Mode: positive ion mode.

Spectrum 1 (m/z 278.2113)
278.212 [100%] (C17H28NO2+ precursor)
167.091 [4%]
166.086 [32%] (C9H12NO2+ (*OC(=O)c1ccc(N(C)C)cc1))
151.063 [5%]
Which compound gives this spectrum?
[M+H]+ of C17H27NO2: 2-Ethylhexyl 4-(dimethylamino)benzoate, CCCCC(CC)COC(=O)c1ccc(N(C)C)cc1. Class: Benzene and substituted derivatives. (p = 0.96). RT = 7.2 min.
Possible structures for C17H27NO2 [M+H]+ (probability): 2-Ethylhexyl 4-(dimethylamino)benzoate, CCCCC(CC)COC(=O)c1ccc(N(C)C)cc1 (96%); something else (4%)

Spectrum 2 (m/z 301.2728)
299.242 [8%]
284.264 [12%]
283.263 [100%] (C18H35O2+ (H2O lost))
282.273 [5%]
271.225 [27%] (C16H31O3+ (C2H6 lost))
265.253 [6%] (C18H33O+ (2 H2O lost))
253.219 [6%]
251.234 [5%]
238.224 [10%]
237.219 [44%] (C16H29O+ (C2H8O2 lost))
220.212 [5%]
219.210 [40%] (C16H27+ (C2H10O3 lost))
149.128 [7%]
137.129 [11%]
125.096 [7%] (C8H13O+ (C10H24O2 lost))
123.113 [7%]
97.066 [6%]
95.086 [9%] (C7H11+)
Best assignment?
C18H37O3+; most likely C18H36O3 as [M+H]+. No structure assigned. (p = 0.95). RT = 7.3 min.
Possible structures for C18H36O3 [M+H]+ (probability): ethyl 16-hydroxyhexadecanoate, CCOC(=O)CCCCCCCCCCCCCCCO (6%); ethyl 3-hydroxyhexadecanoate, CCCCCCCCCCCCCC(O)CC(=O)OCC (5%); something else (89%)

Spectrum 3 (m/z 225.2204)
225.219 [100%] (C15H29O+ precursor)
207.213 [23%]
207.137 [23%]
152.155 [23%]
151.148 [45%] (C11H19+ (C4H10O lost))
137.129 [19%]
125.133 [33%] (C9H17+ (C6H12O lost))
123.117 [42%] (C9H15+ (C6H14O lost))
111.871 [6%]
111.121 [20%]
109.101 [82%] (C8H13+ (C7H16O lost))
99.116 [14%] (C7H15+ (C8H14O lost))
97.972 [18%]
95.087 [90%] (C7H11+ (C8H18O lost))
85.101 [43%] (C6H13+ (C9H16O lost))
85.065 [16%] (C5H9O+ (C10H20 lost))
83.085 [17%] (C6H11+ (C9H18O lost))
81.072 [19%]
Annotation?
Composition C15H29O+; not identified further. (p = 1.00). RT = 7.3 min

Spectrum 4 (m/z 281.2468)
281.248 [32%] (C18H33O2+ precursor)
264.242 [12%]
263.236 [100%] (C18H31O+ (H2O lost))
245.226 [48%] (C18H29+ (2 H2O lost))
225.186 [9%] (C14H25O2+ (C4H8 lost))
207.172 [9%] (C14H23O+ (C4H10O lost))
193.160 [12%] (C13H21O+ (C5H12O lost))
185.153 [9%] (C11H21O2+ (C7H12 lost))
179.179 [7%] (C13H23+ (C5H10O2 lost))
179.145 [10%]
175.151 [8%]
169.122 [9%] (C10H17O2+ (C8H16 lost))
161.128 [8%]
153.127 [8%] (C10H17O+ (C8H16O lost))
139.149 [7%] (C10H19+ (C8H14O2 lost))
111.117 [22%] (C8H15+ (C10H18O2 lost))
109.100 [8%]
97.101 [33%] (C7H13+ (C11H20O2 lost))
Which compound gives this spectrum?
Composition C18H33O2+; not identified further. (p = 1.00). RT = 7.3 min

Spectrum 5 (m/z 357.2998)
357.302 [40%] (C21H41O4+ precursor)
340.293 [16%]
339.289 [60%] (C21H39O3+ (H2O lost))
283.263 [11%] (C18H35O2+ (C3H6O2 lost))
266.257 [24%]
265.251 [100%] (C18H33O+ (C3H8O3 lost))
248.246 [8%]
247.241 [46%] (C18H31+ (C3H10O4 lost))
171.139 [6%] (C10H19O2+ (C11H22O2 lost))
139.114 [5%]
135.117 [12%] (C10H15+)
121.100 [6%] (C9H13+)
118.088 [10%]
109.101 [8%] (C8H13+)
107.084 [5%] (C8H11+)
97.102 [7%] (C7H13+)
95.086 [14%] (C7H11+)
93.071 [8%]
Which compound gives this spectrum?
C21H41O4+; most likely C21H40O4 as [M+H]+. No structure assigned. Class: Glycerolipids. (p = 0.97). RT = 7.4 min

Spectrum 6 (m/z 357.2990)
357.298 [20%] (C21H41O4+ precursor)
355.261 [8%]
339.291 [49%] (C21H39O3+ (H2O lost))
338.297 [11%]
283.261 [14%] (C18H35O2+ (C3H6O2 lost))
283.174 [11%]
267.262 [13%]
266.256 [27%]
265.252 [100%] (C18H33O+ (C3H8O3 lost))
248.250 [18%]
247.242 [57%] (C18H31+ (C3H10O4 lost))
151.151 [12%]
135.122 [10%]
121.102 [19%] (C9H13+)
109.102 [20%] (C8H13+)
97.103 [12%]
96.092 [9%]
95.089 [11%]
Which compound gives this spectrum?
Level 3: C21H40O4 | [M+H]+ | MG 18:1 or isomer. The chain is known only by its carbons and double bonds. (monoacylglycerol). RT = 7.4 min

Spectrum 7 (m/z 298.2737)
276.259 [3%]
275.259 [13%]
258.249 [13%]
257.247 [100%] (C16H33O2+ (C2H3N lost))
240.242 [6%]
239.238 [41%] (C16H31O+ (C2H5NO lost))
109.101 [3%]
95.086 [4%] (C7H11+)
Annotation?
Composition C18H36NO2+; not identified further. (p = 0.95). RT = 7.6 min

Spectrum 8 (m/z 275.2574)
258.252 [12%]
257.246 [100%] (C16H33O2+ (H2O lost))
187.163 [9%]
149.133 [14%] (C11H17+ (C5H18O3 lost))
117.091 [14%] (C6H13O2+ (C10H22O lost))
Best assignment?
Best ion formula, uncertain: C16H35O3+. (p = 0.61). RT = 7.6 min

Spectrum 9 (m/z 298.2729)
275.258 [14%]
258.248 [17%]
257.246 [100%] (C16H33O2+ (C2H3N lost))
240.239 [10%]
239.236 [42%] (C16H31O+ (C2H5NO lost))
95.086 [4%] (C7H11+)
89.060 [3%]
What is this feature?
Composition C18H36NO2+; not identified further. (p = 0.95). RT = 7.7 min

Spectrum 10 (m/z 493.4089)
493.410 [100%] (C27H57O7+ precursor)
491.344 [4%]
405.367 [3%]
300.296 [5%]
299.294 [18%] (C19H39O2+ (C8H18O5 lost))
284.271 [4%]
284.182 [5%]
283.264 [12%]
283.174 [64%] (C12H27O7+)
239.148 [4%] (C10H23O6+)
221.139 [6%]
211.245 [4%]
195.122 [5%] (C8H19O5+)
177.112 [26%]
155.183 [4%]
134.091 [4%]
133.087 [47%]
89.061 [27%]
Annotation?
C27H57O7+; most likely C27H56O7 as [M+H]+. No structure assigned. Class: Organooxygen compounds. (p = 0.98). RT = 7.7 min.
Possible structures for C27H56O7 [M+H]+ (probability): CCCCCCCCCCCCCCCOCCOCCOCCOCCOCCOCCO (45%); CC(C)CCCC(C)CCCC(C)CCOCCOCCOCCOCCOCCOCCO (4%); something else (51%)

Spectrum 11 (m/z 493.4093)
493.410 [100%] (C27H57O7+ precursor)
343.325 [9%]
299.291 [13%]
285.176 [4%]
284.176 [6%]
283.260 [6%]
283.175 [49%] (C12H27O7+)
255.267 [8%] (C17H35O+)
239.150 [7%] (C10H23O6+)
221.140 [10%]
211.242 [4%] (C15H31+)
195.123 [6%] (C8H19O5+)
177.109 [23%]
155.179 [4%] (C11H23+)
133.085 [33%]
127.145 [3%]
95.084 [3%] (C7H11+)
89.060 [20%]
What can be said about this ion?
C27H57O7+; most likely C27H56O7 as [M+H]+. No structure assigned. (p = 0.97). RT = 7.7 min.
Possible structures for C27H56O7 [M+H]+ (probability): CCCCCCCCCCCCCCCOCCOCCOCCOCCOCCOCCO (45%); CC(C)CCCC(C)CCCC(C)CCOCCOCCOCCOCCOCCOCCO (4%); something else (51%)

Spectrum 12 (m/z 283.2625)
283.263 [42%] (C18H35O2+ precursor)
266.256 [16%]
265.253 [100%] (C18H33O+ (H2O lost))
248.246 [11%]
247.242 [60%] (C18H31+ (2 H2O lost))
213.186 [11%] (C13H25O2+ (C5H10 lost))
209.189 [13%] (C14H25O+ (C4H10O lost))
199.169 [11%] (C12H23O2+ (C6H12 lost))
195.175 [14%] (C13H23O+ (C5H12O lost))
185.154 [14%] (C11H21O2+ (C7H14 lost))
181.159 [14%] (C12H21O+ (C6H14O lost))
171.138 [12%] (C10H19O2+ (C8H16 lost))
167.142 [12%] (C11H19O+ (C7H16O lost))
163.149 [11%]
153.128 [12%] (C10H17O+ (C8H18O lost))
149.133 [10%] (C11H17+ (C7H18O2 lost))
139.112 [10%] (C9H15O+ (C9H20O lost))
129.090 [10%] (C7H13O2+ (C11H22 lost))
What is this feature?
Composition C18H35O2+; not identified further. (p = 1.00). RT = 7.8 min

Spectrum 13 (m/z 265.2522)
265.252 [100%] (C18H33O+ precursor)
249.222 [2%] (C17H29O+ (CH4 lost))
248.240 [6%]
247.241 [26%] (C18H31+ (H2O lost))
183.174 [2%] (C12H23O+ (C6H10 lost))
177.165 [2%]
151.147 [2%] (C11H19+ (C7H14O lost))
135.121 [2%]
121.099 [3%]
112.084 [2%]
111.119 [2%]
111.085 [3%]
109.100 [7%] (C8H13+ (C10H20O lost))
107.087 [4%]
99.079 [2%] (C6H11O+ (C12H22 lost))
97.100 [3%] (C7H13+ (C11H20O lost))
95.087 [5%]
93.071 [3%]
Annotation?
Composition C18H33O+; not identified further. (p = 1.00). RT = 7.8 min

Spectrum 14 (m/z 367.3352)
367.337 [100%] (C27H43+ precursor)
324.331 [7%]
299.270 [4%] (C22H35+ (C5H8 lost))
247.240 [4%] (C18H31+ (C9H12 lost))
241.193 [11%] (C18H25+ (C9H18 lost))
219.214 [6%]
214.168 [7%]
199.147 [6%] (C15H19+ (C12H24 lost))
173.133 [6%] (C13H17+ (C14H26 lost))
161.132 [4%] (C12H17+)
159.115 [12%] (C12H15+)
157.106 [4%]
145.102 [11%] (C11H13+)
133.098 [5%]
111.118 [7%] (C8H15+)
105.072 [8%]
95.086 [4%] (C7H11+)
81.071 [4%] (C6H9+)
Annotation?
Composition C27H43+; not identified further. (p = 0.92). RT = 8.0 min

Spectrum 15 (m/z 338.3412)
338.341 [100%] (C22H44NO+ precursor)
322.319 [3%]
321.312 [16%] (C22H41O+ (NH3 lost))
303.304 [6%] (C22H39+ (H2O + NH3 lost))
282.279 [2%] (C18H36NO+ (C4H8 lost))
254.248 [2%] (C16H32NO+ (C6H12 lost))
212.197 [2%]
184.174 [2%]
170.151 [2%]
156.136 [2%]
149.131 [3%] (C11H17+ (C11H27NO lost))
125.132 [2%] (C9H17+)
121.099 [3%]
114.093 [2%]
111.081 [2%] (C7H11O+)
100.077 [1%]
97.103 [2%]
95.084 [2%] (C7H11+)
What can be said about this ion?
C22H44NO+; most likely C22H43NO as [M+H]+. No structure assigned. (p = 0.96). RT = 8.4 min

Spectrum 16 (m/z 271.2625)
271.261 [100%] (C17H35O2+ precursor)
244.232 [10%]
243.230 [54%] (C15H31O2+ (C2H4 lost))
229.215 [5%] (C14H29O2+ (C3H6 lost))
219.208 [4%]
216.090 [3%]
192.048 [9%]
191.178 [8%] (C14H23+ (C3H12O2 lost))
171.098 [6%]
111.081 [7%] (C7H11O+ (C10H24O lost))
109.100 [8%] (C8H13+ (C9H22O2 lost))
103.079 [13%]
89.056 [12%]
Identity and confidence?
C17H35O2+; most likely C17H34O2 as [M+H]+. No structure assigned. Class: Fatty Acyls. (p = 0.94). RT = 8.5 min.
Possible structures for C17H34O2 [M+H]+ (probability): Ethyl pentadecanoate, CCCCCCCCCCCCCCC(=O)OCC (46%); something else (54%)

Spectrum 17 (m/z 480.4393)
480.440 [7%] (C30H58NO3+ precursor)
254.250 [4%]
245.231 [11%]
244.225 [46%] (C14H30NO2+)
227.219 [19%]
226.215 [100%] (C14H28NO+)
Which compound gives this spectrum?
Composition C30H58NO3+; not identified further. (p = 0.98). RT = 9.3 min

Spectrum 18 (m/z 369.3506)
369.349 [100%] (C27H45+ precursor)
287.266 [3%]
259.247 [5%]
257.229 [5%]
233.227 [5%] (C17H29+ (C10H16 lost))
215.178 [6%] (C16H23+ (C11H22 lost))
203.176 [3%]
201.164 [3%] (C15H21+ (C12H24 lost))
189.163 [5%] (C14H21+ (C13H24 lost))
179.178 [4%] (C13H23+ (C14H22 lost))
165.160 [5%]
161.133 [14%] (C12H17+)
159.115 [4%]
149.132 [4%] (C11H17+)
147.117 [3%] (C11H15+)
135.117 [5%] (C10H15+)
121.102 [3%] (C9H13+)
95.084 [3%] (C7H11+)
Best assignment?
Composition C27H45+; not identified further. Class: Steroids and steroid derivatives. (p = 0.98). RT = 9.6 min

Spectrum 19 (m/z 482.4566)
482.457 [17%] (C30H60NO3+ precursor)
300.285 [5%]
282.278 [5%] (C18H36NO+)
273.265 [6%]
272.258 [10%] (C16H34NO2+)
255.253 [4%]
254.248 [20%] (C16H32NO+)
245.224 [5%] (C18H29+)
244.225 [30%] (C14H30NO2+)
227.221 [10%]
226.217 [100%] (C14H28NO+)
199.092 [3%]
Identity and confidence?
C30H60NO3+; most likely C30H59NO3 as [M+H]+. No structure assigned. Class: Fatty Acyls. (p = 0.98). RT = 9.7 min.
Possible structures for C30H59NO3 [M+H]+ (probability): CCCCCCCCCCCCCCCC(=O)OCCNC(=O)CCCCCCCCCCC (in silico) (16%); something else (84%)

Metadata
Organism: Homo sapiens
Instrument: maXis
Study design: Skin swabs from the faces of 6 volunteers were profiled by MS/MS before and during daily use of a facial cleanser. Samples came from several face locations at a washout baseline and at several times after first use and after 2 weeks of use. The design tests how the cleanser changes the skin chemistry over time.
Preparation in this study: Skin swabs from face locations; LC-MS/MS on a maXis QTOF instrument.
Run details: time: day 14, 4 hours after use; treatment: Colgate facial cleanser; material: facial skin swab
Title: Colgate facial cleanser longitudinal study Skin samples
